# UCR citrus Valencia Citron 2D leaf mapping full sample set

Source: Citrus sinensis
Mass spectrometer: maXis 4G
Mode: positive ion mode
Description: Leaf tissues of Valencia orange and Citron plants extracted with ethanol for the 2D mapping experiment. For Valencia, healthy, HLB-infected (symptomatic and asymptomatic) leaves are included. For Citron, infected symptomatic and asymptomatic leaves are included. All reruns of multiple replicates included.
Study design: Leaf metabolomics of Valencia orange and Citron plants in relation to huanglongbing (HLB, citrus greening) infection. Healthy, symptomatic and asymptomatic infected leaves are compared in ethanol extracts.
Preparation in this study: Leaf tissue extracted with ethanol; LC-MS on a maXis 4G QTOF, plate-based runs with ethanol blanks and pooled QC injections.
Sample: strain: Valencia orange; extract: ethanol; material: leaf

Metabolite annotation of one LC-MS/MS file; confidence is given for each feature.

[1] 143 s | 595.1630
127.0351 (5), 175.0333 (6), 223.0307 (6), 287.0529 (100, C15H11O6+), 287.9461 (5), 288.0573 (18), 312.8430 (4), 324.1184 (7), 331.9693 (6), 342.0108 (10), 367.0662 (8, C16H15O10+), 395.1724 (5), 444.9598 (7), 449.1052 (57, C21H21O11+), 450.8467 (4), 451.1143 (7), 471.0049 (11), 517.9486 (6), 545.7663 (7), 560.9150 (5), 567.5789 (7), 581.0226 (4), 595.1610 (27, C27H31O15+ (precursor))
Call: Ion formula C27H31O15+; adduct and structure open. (p = 1.00)

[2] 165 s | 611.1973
85.0271 (12, C4H5O2+), 129.0538 (10, C6H9O3+), 147.0630 (8), 153.0181 (9, C7H5O4+), 177.0527 (7, C10H9O3+), 301.0676 (8), 303.0859 (100, C16H15O6+), 304.0901 (17), 345.0975 (6, C18H17O7+), 413.1236 (6, C22H21O8+), 431.1319 (7, C22H23O9+), 449.1442 (11, C22H25O10+), 463.1188 (5), 465.1392 (14, C22H25O11+), 466.1422 (5)
Call: Tentative: Hesperidin (C28H34O15, [M+H]+), C1(=O)CC(c2ccc(OC)c(O)c2)Oc2cc(OC3OC(COC4OC(C)C(O)C(O)C4O)C(O)C(O)C3O)cc(O)c21, or a close isomer. The spectrum does not separate it from 7-[(2-O-alpha-L-Rhamnopyranosyl-beta-D-glucopyranosyl)oxy]-4',5-dihydroxy-3'-methoxyflavanone (COc1cc(C2CC(=O)c3c(O)cc(OC4OC(CO)C(O)C(O)C4OC4OC(C)C(O)C(O)C4O)cc3O2)ccc1O).

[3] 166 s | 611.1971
85.0276 (10, C4H5O2+), 129.0533 (9, C6H9O3+), 147.0636 (8, C6H11O4+), 153.0159 (12), 177.0536 (9, C10H9O3+), 303.0859 (100, C16H15O6+), 304.0881 (17), 345.0952 (6, C18H17O7+), 413.1230 (5, C22H21O8+), 431.1332 (6, C22H23O9+), 449.1432 (10, C22H25O10+), 465.1382 (14, C22H25O11+), 466.1441 (5)
Call: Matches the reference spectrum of Hesperidin. Formula C28H34O15, ion [M+H]+, structure COc1ccc(C2CC(=O)c3c(O)cc(OC4OC(COC5OC(C)C(O)C(O)C5O)C(O)C(O)C4O)cc3O2)cc1O. Ambiguous: 7-[(2-O-alpha-L-Rhamnopyranosyl-beta-D-glucopyranosyl)oxy]-4',5-dihydroxy-3'-methoxyflavanone (COc1cc(C2CC(=O)c3c(O)cc(OC4OC(CO)C(O)C(O)C4OC4OC(C)C(O)C(O)C4O)cc3O2)ccc1O) fits too.

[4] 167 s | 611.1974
85.0277 (6, C4H5O2+), 129.0540 (13, C6H9O3+), 147.0645 (8, C6H11O4+), 153.0166 (5, C7H5O4+), 177.0559 (5), 195.0277 (4, C9H7O5+), 258.0531 (4), 281.0688 (5), 286.0503 (9), 301.0701 (34), 302.0732 (7), 303.0851 (100, C16H15O6+), 304.0891 (18), 345.0998 (7, C11H21O12+), 413.1241 (6, C22H21O8+), 431.1306 (8, C22H23O9+), 449.1405 (13, C22H25O10+), 463.1259 (21), 464.1306 (5), 465.1429 (19), 466.1406 (8), 609.1827 (11)
Call: [M+H]+ of C28H34O15. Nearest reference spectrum Hesperidin, COc1ccc(C2CC(=O)c3c(O)cc(OC4OC(COC5OC(C)C(O)C(O)C5O)C(O)C(O)C4O)cc3O2)cc1O; the fit is partial, so an isomer is as likely. Ambiguous: Neohesperidin (COc1ccc(C2CC(=O)c3c(O)cc(OC4OC(CO)C(O)C(O)C4OC4OC(C)C(O)C(O)C4O)cc3O2)cc1O) fits too.

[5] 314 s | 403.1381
165.0505 (1), 183.0237 (2), 211.0228 (4, C9H7O6+), 301.0711 (2, C16H13O6+), 327.0821 (3), 328.0853 (1), 329.0641 (2, C17H13O7+ loss of C4H10O), 345.0973 (2, C18H17O7+ loss of C3H6O), 355.0801 (2, C19H15O7+ loss of C2H8O), 358.0670 (3), 373.0886 (35, C19H17O8+ loss of C2H6), 374.0963 (7), 375.1009 (2), 388.1121 (8), 403.1364 (100, C21H23O8+ (precursor))
Call: Tentative: Nobiletin (C21H22O8, [M+H]+), COc1ccc(-c2cc(=O)c3c(OC)c(OC)c(OC)c(OC)c3o2)cc1OC, or a close isomer.

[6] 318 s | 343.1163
254.0928 (1), 267.0621 (1, C16H11O4+ loss of C3H8O2), 281.0803 (2, C17H13O4+ loss of C2H6O2), 282.0885 (4), 283.0894 (1), 284.0659 (2), 285.0735 (2, C16H13O5+ loss of C3H6O), 286.0776 (1), 297.0731 (5, C17H13O5+ loss of C2H6O), 298.0714 (1), 299.0912 (6, C17H15O5+ loss of C2H4O), 309.0756 (2, C18H13O5+ loss of CH6O), 310.0781 (3), 311.0511 (1), 311.0918 (1, C18H15O5+ loss of CH4O), 312.0896 (1), 313.0696 (15, C17H13O6+ loss of C2H6), 314.0750 (3), 327.0839 (4, C18H15O6+ loss of CH4), 328.0927 (5), 343.1162 (100, C19H19O6+ (precursor))
Call: [M+H]+ of C19H18O6. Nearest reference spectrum Scutellarein tetramethyl ether, c1cc(-c2cc(=O)c3c(OC)c(OC)c(OC)cc3o2)ccc1OC; the fit is partial, so an isomer is as likely. Could also be 7,3',4',5'-tetramethoxyflavone (COc1ccc2c(=O)cc(-c3cc(OC)c(OC)c(OC)c3)oc2c1).

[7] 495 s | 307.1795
146.1045 (3), 147.0537 (9, C8H7N2O+ (*Oc1ncnc2ccccc12)), 161.1310 (47, C12H17+ (*CCc1ccc(C(C)(C)C)cc1)), 162.1350 (5), 307.1792 (100, C20H23N2O+ (precursor))
Call: [M+H]+ of Fenazaquin (C20H22N2O); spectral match. CC(C)(C)c1ccc(CCOc2ncnc3ccccc23)cc1

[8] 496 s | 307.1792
146.1084 (3), 147.0521 (11), 161.1308 (54, C12H17+ (*CCc1ccc(C(C)(C)C)cc1)), 162.1340 (5), 307.1791 (100, C20H23N2O+ (precursor))
Call: Neutral formula C20H22N2O ([M+H]+); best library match Fenazaquin, SMILES CC(C)(C)c1ccc(CCOc2ncnc3ccccc23)cc1.

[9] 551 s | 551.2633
139.0048 (3), 211.1204 (2), 233.1134 (3), 247.1219 (3), 249.1192 (2), 385.2762 (3), 402.1831 (4), 407.2291 (3), 420.2381 (4), 421.2438 (4), 421.8950 (3), 433.1979 (3), 435.2144 (8), 435.2633 (3), 436.2238 (6), 448.1850 (2, C18H32ClN5O4P+), 449.2029 (3), 461.2305 (5), 464.2251 (3), 521.2518 (3, C20H39ClN8O4P+ loss of CH2O), 522.2614 (3), 526.9868 (5), 528.0045 (3), 531.2458 (2), 532.8836 (3), 533.2455 (8, C21H39ClN8O4P+ loss of H2O), 549.2489 (23), 551.2634 (100, C21H41ClN8O5P+ (precursor))
Call: C21H41ClN8O5P+ fits the precursor and fragments; [M+H]+ of C21H40ClN8O5P. Structure not assigned.

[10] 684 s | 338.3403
83.0841 (3, C6H11+), 95.0834 (2), 97.0993 (4), 100.0758 (2, C5H10NO+), 111.0806 (2, C7H11O+), 111.1156 (4, C8H15+), 114.0885 (2), 123.1176 (2, C9H15+), 124.1191 (1), 125.0915 (4), 125.1292 (2), 128.1060 (2, C7H14NO+), 135.1176 (4, C10H15+), 139.1106 (2, C9H15O+), 139.1470 (2, C10H19+), 149.1307 (6, C11H17+), 163.1449 (2), 184.1626 (2), 195.1705 (1), 209.1885 (2, C14H25O+), 212.2026 (2), 223.2058 (1, C15H27O+), 226.2112 (2), 240.2287 (3), 303.3046 (8, C22H39+ loss of H2O + NH3), 321.3136 (19, C22H41O+ loss of NH3), 322.3189 (3), 338.3409 (100, C22H44NO+ (precursor))
Call: Ion formula C22H44NO+; adduct and structure open. (p = 1.00)
